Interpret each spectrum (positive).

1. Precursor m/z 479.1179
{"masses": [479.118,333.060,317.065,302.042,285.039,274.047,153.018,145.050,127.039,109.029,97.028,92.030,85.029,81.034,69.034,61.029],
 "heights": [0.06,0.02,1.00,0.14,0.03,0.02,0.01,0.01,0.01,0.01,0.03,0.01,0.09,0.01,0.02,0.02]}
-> C22H22O12, seen as [M+H]+. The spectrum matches Isorhamnetin-3-O-glucoside, COc1cc(-c2oc3cc(O)cc(O)c3c(=O)c2OC2OC(CO)C(O)C(O)C2O)ccc1O (MSI level 2). Alternative with the same formula: Rhamnetin 3-galactoside (COc1cc(O)c2c(=O)c(OC3OC(CO)C(O)C(O)C3O)c(-c3ccc(O)c(O)c3)oc2c1). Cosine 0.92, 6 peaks.
Peaks:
479.118 precursor
317.065 C16H13O7+
302.042 C15H10O7+•
145.050 C6H9O4+
127.039 C6H7O3+
97.028 C5H5O2+
85.029 C4H5O2+

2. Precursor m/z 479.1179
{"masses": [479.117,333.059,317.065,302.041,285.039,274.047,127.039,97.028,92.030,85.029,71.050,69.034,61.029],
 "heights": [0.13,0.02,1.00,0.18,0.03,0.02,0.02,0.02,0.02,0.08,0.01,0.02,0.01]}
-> Putatively Isorhamnetin-3-O-glucoside (C22H22O12, [M+H]+): COc1cc(-c2oc3cc(O)cc(O)c3c(=O)c2OC2OC(CO)C(O)C(O)C2O)ccc1O Stereochemistry is not determined. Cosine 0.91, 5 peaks.
Peaks:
479.117 precursor
317.065 C16H13O7+
302.041 C15H10O7+•
127.039 C6H7O3+
97.028 C5H5O2+
85.029 C4H5O2+

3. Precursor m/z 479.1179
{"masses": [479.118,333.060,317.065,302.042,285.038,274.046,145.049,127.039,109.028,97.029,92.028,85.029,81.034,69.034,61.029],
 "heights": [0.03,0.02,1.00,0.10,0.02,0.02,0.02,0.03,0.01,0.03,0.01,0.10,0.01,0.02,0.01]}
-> Neutral formula C22H22O12 ([M+H]+); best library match Isorhamnetin-3-O-glucoside, SMILES COc1cc(-c2oc3cc(O)cc(O)c3c(=O)c2OC2OC(CO)C(O)C(O)C2O)ccc1O. Alternative with the same formula: Rhamnetin 3-galactoside (COc1cc(O)c2c(=O)c(OC3OC(CO)C(O)C(O)C3O)c(-c3ccc(O)c(O)c3)oc2c1). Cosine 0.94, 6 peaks.
Peaks:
479.118 precursor
317.065 C16H13O7+
302.042 C15H10O7+•
145.049 C6H9O4+
127.039 C6H7O3+
97.029 C5H5O2+
85.029 C4H5O2+

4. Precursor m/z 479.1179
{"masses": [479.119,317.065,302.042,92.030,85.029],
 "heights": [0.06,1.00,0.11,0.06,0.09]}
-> Composition C22H23O12+; not identified further. Likely class: Flavonoids.
Peaks:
479.119 precursor
317.065 C16H13O7+
302.042 C15H10O7+•
85.029 C4H5O2+

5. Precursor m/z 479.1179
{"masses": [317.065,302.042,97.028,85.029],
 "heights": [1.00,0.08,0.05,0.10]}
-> Composition C22H23O12+; not identified further. Likely class: Flavonoids.
Peaks:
317.065 C16H13O7+
97.028 C5H5O2+
85.029 C4H5O2+

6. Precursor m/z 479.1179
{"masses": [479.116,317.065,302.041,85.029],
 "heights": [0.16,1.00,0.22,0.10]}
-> Composition C22H23O12+; not identified further.
Peaks:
479.116 precursor
317.065 C16H13O7+
302.041 C15H10O7+•
85.029 C4H5O2+

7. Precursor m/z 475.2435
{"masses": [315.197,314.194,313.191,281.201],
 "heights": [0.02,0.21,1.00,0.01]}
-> Composition C25H35N2O7+; not identified further.
Peaks:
313.191 C19H25N2O2+

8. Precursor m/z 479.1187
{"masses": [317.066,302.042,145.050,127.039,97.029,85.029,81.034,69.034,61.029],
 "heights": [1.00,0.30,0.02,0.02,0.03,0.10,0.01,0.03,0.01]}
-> [M+H]+ of Isorhamnetin-3-O-glucoside (C22H22O12); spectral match. OC1C(O)C(CO)OC(Oc2c(-c3ccc(O)c(OC)c3)oc3cc(O)cc(O)c3c2=O)C1O Could also be COc1c(-c2ccc(O)c(OC3OC(CO)C(O)C(O)C3O)c2)oc2cc(O)cc(O)c2c1=O. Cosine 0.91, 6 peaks.
Peaks:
317.066 C16H13O7+
302.042 C15H10O7+•
145.050 C6H9O4+
127.039 C6H7O3+
97.029 C5H5O2+
85.029 C4H5O2+

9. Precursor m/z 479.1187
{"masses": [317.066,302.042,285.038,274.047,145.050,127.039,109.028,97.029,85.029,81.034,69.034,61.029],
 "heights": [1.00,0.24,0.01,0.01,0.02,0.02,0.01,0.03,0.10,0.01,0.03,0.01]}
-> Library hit: Isorhamnetin-3-O-glucoside; C22H22O12; [M+H]+; C(O)C1OC(Oc2c(-c3ccc(O)c(OC)c3)oc3cc(O)cc(O)c3c2=O)C(O)C(O)C1O. Stereochemistry is not determined. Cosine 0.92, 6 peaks.
Peaks:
317.066 C16H13O7+
302.042 C15H10O7+•
145.050 C6H9O4+
127.039 C6H7O3+
97.029 C5H5O2+
85.029 C4H5O2+

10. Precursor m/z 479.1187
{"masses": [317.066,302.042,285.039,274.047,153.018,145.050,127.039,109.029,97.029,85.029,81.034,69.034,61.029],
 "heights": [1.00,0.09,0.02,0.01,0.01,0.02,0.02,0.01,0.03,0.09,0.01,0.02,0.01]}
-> Level 2: Isorhamnetin-3-O-glucoside | C22H22O12 | [M+H]+ | COc1cc(-c2oc3cc(O)cc(O)c3c(=O)c2OC2OC(CO)C(O)C(O)C2O)ccc1O Ambiguous: Rhamnetin 3-galactoside (COc1cc(O)c2c(=O)c(OC3OC(CO)C(O)C(O)C3O)c(-c3ccc(O)c(O)c3)oc2c1) fits too. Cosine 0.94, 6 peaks.
Peaks:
317.066 C16H13O7+
145.050 C6H9O4+
127.039 C6H7O3+
97.029 C5H5O2+
85.029 C4H5O2+

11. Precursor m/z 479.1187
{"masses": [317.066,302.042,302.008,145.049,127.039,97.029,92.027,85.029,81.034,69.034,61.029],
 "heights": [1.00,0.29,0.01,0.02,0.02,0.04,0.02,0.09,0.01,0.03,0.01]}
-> C22H22O12, seen as [M+H]+. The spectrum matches Isorhamnetin-3-O-glucoside, COc1cc(-c2oc3cc(O)cc(O)c3c(=O)c2OC2OC(CO)C(O)C(O)C2O)ccc1O (MSI level 2). The spectrum does not separate it from COc1c(-c2ccc(O)c(OC3OC(CO)C(O)C(O)C3O)c2)oc2cc(O)cc(O)c2c1=O. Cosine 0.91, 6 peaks.
Peaks:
317.066 C16H13O7+
302.042 C15H10O7+•
145.049 C6H9O4+
127.039 C6H7O3+
97.029 C5H5O2+
85.029 C4H5O2+

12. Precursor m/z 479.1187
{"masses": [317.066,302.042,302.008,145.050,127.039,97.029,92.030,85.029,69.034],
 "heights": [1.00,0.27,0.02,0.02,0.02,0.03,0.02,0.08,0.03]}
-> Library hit: Isorhamnetin-3-O-glucoside; C22H22O12; [M+H]+; c1(OC)cc(-c2oc3cc(O)cc(O)c3c(=O)c2OC2OC(CO)C(O)C(O)C2O)ccc1O. Alternative with the same formula: COc1c(-c2ccc(O)c(OC3OC(CO)C(O)C(O)C3O)c2)oc2cc(O)cc(O)c2c1=O. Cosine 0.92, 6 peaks.
Peaks:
317.066 C16H13O7+
302.042 C15H10O7+•
145.050 C6H9O4+
127.039 C6H7O3+
97.029 C5H5O2+
85.029 C4H5O2+

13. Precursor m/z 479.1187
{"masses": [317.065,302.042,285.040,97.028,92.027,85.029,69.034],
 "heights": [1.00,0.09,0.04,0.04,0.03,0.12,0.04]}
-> Composition C22H23O12+; not identified further.
Peaks:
317.065 C16H13O7+
285.040 C15H9O6+
97.028 C5H5O2+
85.029 C4H5O2+

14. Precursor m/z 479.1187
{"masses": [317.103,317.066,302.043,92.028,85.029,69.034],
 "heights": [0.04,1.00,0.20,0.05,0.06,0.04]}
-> Composition C22H23O12+; not identified further.
Peaks:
317.066 C16H13O7+
302.043 C15H10O7+•
85.029 C4H5O2+

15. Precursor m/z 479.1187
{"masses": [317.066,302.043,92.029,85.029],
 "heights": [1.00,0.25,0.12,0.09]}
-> Composition C22H23O12+; not identified further. Likely class: Flavonoids.
Peaks:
317.066 C16H13O7+
85.029 C4H5O2+

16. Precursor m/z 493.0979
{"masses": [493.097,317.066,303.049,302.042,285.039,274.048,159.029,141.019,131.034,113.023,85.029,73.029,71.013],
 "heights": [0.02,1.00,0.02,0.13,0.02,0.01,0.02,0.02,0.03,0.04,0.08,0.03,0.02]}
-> Ion C22H21O13+, likely [M+H]+ of C22H20O13; structure open. Likely class: Flavonoids.
Peaks:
493.097 precursor
317.066 C16H13O7+
302.042 C15H10O7+•
113.023 C5H5O3+
85.029 C4H5O2+

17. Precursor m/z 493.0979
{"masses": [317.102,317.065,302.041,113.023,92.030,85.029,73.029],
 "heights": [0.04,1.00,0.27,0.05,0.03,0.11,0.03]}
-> Ion C22H21O13+, likely [M+H]+ of C22H20O13; structure open.
Peaks:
317.065 C16H13O7+
302.041 C15H10O7+•
113.023 C5H5O3+
85.029 C4H5O2+

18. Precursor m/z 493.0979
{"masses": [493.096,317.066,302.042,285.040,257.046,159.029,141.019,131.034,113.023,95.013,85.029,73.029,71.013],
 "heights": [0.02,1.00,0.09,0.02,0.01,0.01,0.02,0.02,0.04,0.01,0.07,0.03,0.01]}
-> Ion C22H21O13+, likely [M+H]+ of C22H20O13; structure open.
Peaks:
493.096 precursor
317.066 C16H13O7+
113.023 C5H5O3+
85.029 C4H5O2+

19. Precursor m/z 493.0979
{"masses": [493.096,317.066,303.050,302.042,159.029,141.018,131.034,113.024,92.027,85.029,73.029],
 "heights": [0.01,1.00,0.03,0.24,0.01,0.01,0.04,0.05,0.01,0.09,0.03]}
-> Ion C22H21O13+, likely [M+H]+ of C22H20O13; structure open. Likely class: Flavonoids.
Peaks:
493.096 precursor
317.066 C16H13O7+
302.042 C15H10O7+•
113.024 C5H5O3+
85.029 C4H5O2+

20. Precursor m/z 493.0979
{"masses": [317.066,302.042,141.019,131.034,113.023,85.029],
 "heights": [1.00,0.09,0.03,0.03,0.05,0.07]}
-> Ion C22H21O13+, likely [M+H]+ of C22H20O13; structure open.
Peaks:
317.066 C16H13O7+
113.023 C5H5O3+
85.029 C4H5O2+

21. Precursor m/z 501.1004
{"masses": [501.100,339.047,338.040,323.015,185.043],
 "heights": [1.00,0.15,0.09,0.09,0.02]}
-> Ion C22H22NaO12+, likely [M+Na]+ of C22H22O12; structure open.
Peaks:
501.100 precursor
339.047 C16H12NaO7+
338.040 C16H11NaO7+•
323.015 C15H8NaO7+
185.043 C6H10NaO5+

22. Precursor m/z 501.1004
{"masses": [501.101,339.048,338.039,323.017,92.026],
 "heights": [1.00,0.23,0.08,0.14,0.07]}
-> Ion C22H22NaO12+, likely [M+Na]+ of C22H22O12; structure open.
Peaks:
501.101 precursor
339.048 C16H12NaO7+
338.039 C16H11NaO7+•
323.017 C15H8NaO7+
92.026 C6H4O+•

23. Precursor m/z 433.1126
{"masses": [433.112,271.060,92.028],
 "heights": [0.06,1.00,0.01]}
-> Composition C21H21O10+; not identified further.
Peaks:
433.112 precursor
271.060 C15H11O5+

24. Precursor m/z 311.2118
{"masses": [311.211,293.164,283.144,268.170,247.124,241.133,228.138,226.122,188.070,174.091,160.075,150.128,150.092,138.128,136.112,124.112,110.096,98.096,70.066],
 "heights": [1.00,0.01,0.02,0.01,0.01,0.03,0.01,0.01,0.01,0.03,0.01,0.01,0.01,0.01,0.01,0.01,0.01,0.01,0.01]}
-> Composition C20H27N2O+; not identified further.
Peaks:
311.211 precursor
268.170 C18H22NO+ (C2H5N lost)
241.133 C15H17N2O+ (C5H10 lost)
228.138 C15H18NO+ (C5H9N lost)
226.122 C15H16NO+ (C5H11N lost)
174.091 C11H12NO+
160.075 C10H10NO+
150.128 C10H16N+
150.092 C9H12NO+
138.128 C9H16N+
136.112 C9H14N+
124.112 C8H14N+
110.096 C7H12N+
98.096 C6H12N+
70.066 C4H8N+

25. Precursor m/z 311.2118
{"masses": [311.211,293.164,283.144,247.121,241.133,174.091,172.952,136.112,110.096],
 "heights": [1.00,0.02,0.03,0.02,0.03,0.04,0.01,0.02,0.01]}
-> Composition C20H27N2O+; not identified further.
Peaks:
311.211 precursor
241.133 C15H17N2O+ (C5H10 lost)
174.091 C11H12NO+
136.112 C9H14N+
110.096 C7H12N+
